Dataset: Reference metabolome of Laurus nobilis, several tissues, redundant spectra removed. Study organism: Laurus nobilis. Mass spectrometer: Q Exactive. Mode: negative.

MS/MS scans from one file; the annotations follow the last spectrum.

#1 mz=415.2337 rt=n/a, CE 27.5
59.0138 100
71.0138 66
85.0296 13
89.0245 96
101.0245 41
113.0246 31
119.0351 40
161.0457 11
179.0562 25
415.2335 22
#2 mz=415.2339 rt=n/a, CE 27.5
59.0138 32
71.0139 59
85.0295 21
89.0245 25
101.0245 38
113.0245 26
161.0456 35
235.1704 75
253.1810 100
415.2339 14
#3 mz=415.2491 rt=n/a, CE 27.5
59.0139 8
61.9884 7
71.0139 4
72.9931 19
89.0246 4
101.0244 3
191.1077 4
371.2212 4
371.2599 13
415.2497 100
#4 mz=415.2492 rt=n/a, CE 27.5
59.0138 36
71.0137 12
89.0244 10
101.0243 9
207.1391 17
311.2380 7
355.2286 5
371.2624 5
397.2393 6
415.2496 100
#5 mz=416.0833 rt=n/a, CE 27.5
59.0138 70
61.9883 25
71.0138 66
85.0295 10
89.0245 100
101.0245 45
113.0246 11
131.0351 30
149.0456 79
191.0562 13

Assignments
1 (415.2337): Likely formula C21H36O8 ([M-H]-, ion C21H35O8-). Likely class: Prenol lipids.
Assigned peaks: 415.2335: C21H35O8- precursor; 179.0562: C6H11O6-; 161.0457: C6H9O5-; 119.0351: C4H7O4-; 113.0246: C5H5O3-; 101.0245: C4H5O3-; 89.0245: C3H5O3-; 85.0296: C4H5O2-; 71.0138: C3H3O2-; 59.0138: C2H3O2-
2 (415.2339): Ion formula C21H35O8-; adduct and structure open.
Assigned peaks: 415.2339: C21H35O8- precursor; 253.1810: C15H25O3-; 235.1704: C15H23O2-; 161.0456: C6H9O5-; 113.0245: C5H5O3-; 101.0245: C4H5O3-; 89.0245: C3H5O3-; 85.0295: C4H5O2-; 71.0139: C3H3O2-; 59.0138: C2H3O2-
3 (415.2491): Ion formula C25H35O5-; adduct and structure open.
Assigned peaks: 415.2497: C25H35O5- precursor; 371.2599: C24H35O3-; 191.1077: C12H15O2-; 101.0244: C4H5O3-; 89.0246: C3H5O3-; 72.9931: C2HO3-; 71.0139: C3H3O2-; 59.0139: C2H3O2-
4 (415.2492): Ion formula C25H35O5-; adduct and structure open.
Assigned peaks: 415.2496: C25H35O5- precursor; 397.2393: C25H33O4-; 355.2286: C23H31O3-; 311.2380: C22H31O-; 207.1391: C13H19O2-; 101.0243: C4H5O3-; 89.0244: C3H5O3-; 71.0137: C3H3O2-; 59.0138: C2H3O2-
5 (416.0833): Tentative composition C16H18NO12-.
Assigned peaks: 191.0562: C7H11O6-; 149.0456: C5H9O5-; 131.0351: C5H7O4-; 113.0246: C5H5O3-; 101.0245: C4H5O3-; 89.0245: C3H5O3-; 85.0295: C4H5O2-; 71.0138: C3H3O2-; 59.0138: C2H3O2-
